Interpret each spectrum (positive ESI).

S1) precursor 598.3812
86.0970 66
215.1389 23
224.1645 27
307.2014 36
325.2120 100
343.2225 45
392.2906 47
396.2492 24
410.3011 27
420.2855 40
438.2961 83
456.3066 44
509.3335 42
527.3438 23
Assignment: C29H52N5O8+; most likely C29H51N5O8 as [M+H]+. No structure assigned. Estimated probability 1.00. Retention 38.4 min.
Assigned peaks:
86.0970: C5H12N+
215.1389: C10H19N2O3+
224.1645: C13H22NO2+
392.2906: C22H38N3O3+
396.2492: C20H34N3O5+
410.3011: C22H40N3O4+
420.2855: C23H38N3O4+
438.2961: C23H40N3O5+
456.3066: C23H42N3O6+
509.3335: C26H45N4O6+ loss of C3H7NO2
527.3438: C26H47N4O7+ loss of C3H5NO

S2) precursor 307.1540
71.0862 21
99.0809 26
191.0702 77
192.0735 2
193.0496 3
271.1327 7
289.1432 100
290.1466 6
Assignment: C17H23O5+; most likely C17H22O5 as [M+H]+. No structure assigned. Estimated probability 0.99. Retention 38.4 min.
Assigned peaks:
71.0862: C5H11+
99.0809: C6H11O+
191.0702: C11H11O3+
271.1327: C17H19O3+ loss of 2 H2O
289.1432: C17H21O4+ loss of H2O

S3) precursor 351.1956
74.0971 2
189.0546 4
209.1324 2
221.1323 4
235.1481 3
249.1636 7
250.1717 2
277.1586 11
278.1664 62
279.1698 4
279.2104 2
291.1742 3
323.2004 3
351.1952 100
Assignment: Best ion formula, uncertain: C23H27O3+. Estimated probability 0.53. Retention 38.5 min.
Assigned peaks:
189.0546: C11H9O3+
221.1323: C17H17+
235.1481: C18H19+
249.1636: C19H21+
277.1586: C20H21O+ loss of C3H6O2
278.1664: C20H22O+•
291.1742: C21H23O+ loss of C2H4O2
323.2004: C22H27O2+ loss of CO
351.1952: C23H27O3+ (precursor)

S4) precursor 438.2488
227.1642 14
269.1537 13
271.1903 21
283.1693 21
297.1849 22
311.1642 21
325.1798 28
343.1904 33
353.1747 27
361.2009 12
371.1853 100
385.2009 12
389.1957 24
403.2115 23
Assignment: C23H36NO7+; most likely C23H32O7 as [M+NH4]+. No structure assigned. Estimated probability 0.99. Retention 38.5 min.
Assigned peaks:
227.1642: C13H23O3+
271.1903: C15H27O4+
297.1849: C20H25O2+
311.1642: C20H23O3+
325.1798: C21H25O3+
343.1904: C21H27O4+ loss of C2H9NO3
353.1747: C22H25O4+ loss of CH11NO3
361.2009: C21H29O5+ loss of C2H7NO2
371.1853: C22H27O5+ loss of CH9NO2
385.2009: C23H29O5+ loss of 2 H2O + NH3
389.1957: C22H29O6+ loss of CH7NO
403.2115: C23H31O6+ loss of H2O + NH3

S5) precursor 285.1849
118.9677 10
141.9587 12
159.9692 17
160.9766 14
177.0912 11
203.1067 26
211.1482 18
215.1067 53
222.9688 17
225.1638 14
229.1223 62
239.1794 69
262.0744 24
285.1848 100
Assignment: Ion formula C19H25O2+; adduct and structure open. Estimated probability 1.00. Retention 38.5 min.
Assigned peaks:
177.0912: C11H13O2+
203.1067: C13H15O2+ loss of C6H10
211.1482: C16H19+ loss of C3H6O2
215.1067: C14H15O2+ loss of C5H10
225.1638: C17H21+ loss of C2H4O2
229.1223: C15H17O2+ loss of C4H8
239.1794: C18H23+ loss of CH2O2
285.1848: C19H25O2+ (precursor)

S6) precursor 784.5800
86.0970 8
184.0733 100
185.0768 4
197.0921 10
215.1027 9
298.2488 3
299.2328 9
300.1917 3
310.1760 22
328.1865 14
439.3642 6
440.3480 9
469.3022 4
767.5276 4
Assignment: No confident match or formula. Retention 38.6 min.

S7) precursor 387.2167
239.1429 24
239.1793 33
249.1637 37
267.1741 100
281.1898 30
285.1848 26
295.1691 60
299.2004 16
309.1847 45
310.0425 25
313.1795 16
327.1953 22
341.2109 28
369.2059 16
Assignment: Ion formula C23H31O5+; adduct and structure open. Estimated probability 1.00. Retention 38.6 min.
Assigned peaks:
239.1429: C17H19O+
239.1793: C18H23+
249.1637: C19H21+
267.1741: C19H23O+
281.1898: C20H25O+
285.1848: C19H25O2+
295.1691: C20H23O2+ loss of C3H8O3
299.2004: C20H27O2+ loss of C3H4O3
309.1847: C21H25O2+ loss of C2H6O3
313.1795: C20H25O3+ loss of C3H6O2
327.1953: C21H27O3+ loss of C2H4O2
341.2109: C22H29O3+ loss of CH2O2
369.2059: C23H29O4+ loss of H2O

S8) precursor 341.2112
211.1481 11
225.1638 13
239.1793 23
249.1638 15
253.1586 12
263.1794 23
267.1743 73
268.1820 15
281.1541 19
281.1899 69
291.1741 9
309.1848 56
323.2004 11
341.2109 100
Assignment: Ion formula C22H29O3+; adduct and structure open. Estimated probability 1.00. Retention 38.7 min.
Assigned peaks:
211.1481: C16H19+
225.1638: C17H21+
239.1793: C18H23+
249.1638: C19H21+ loss of C3H8O3
253.1586: C18H21O+ loss of C4H8O2
263.1794: C20H23+ loss of C2H6O3
267.1743: C19H23O+ loss of C3H6O2
268.1820: C19H24O+•
281.1541: C19H21O2+ loss of C3H8O
281.1899: C20H25O+ loss of C2H4O2
291.1741: C21H23O+ loss of CH6O2
309.1848: C21H25O2+ loss of CH4O
323.2004: C22H27O2+ loss of H2O
341.2109: C22H29O3+ (precursor)

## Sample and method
Source: Aspergillus nidulans
Mass spectrometer: Q Exactive
Preparation in this study: Organic solvent extracts of fungal cultures analysed by LC-MS/MS on a Q Exactive.
Study design: Aspergillus nidulans wild type is compared with a strain in which the histone deacetylase RpdA is knocked down, to see how HDAC loss changes the secondary metabolome. Three biological replicates of each strain were extracted with organic solvent.
Genotype: wild type
Extract: organic solvent extract
Strain: FGSC A4
Title: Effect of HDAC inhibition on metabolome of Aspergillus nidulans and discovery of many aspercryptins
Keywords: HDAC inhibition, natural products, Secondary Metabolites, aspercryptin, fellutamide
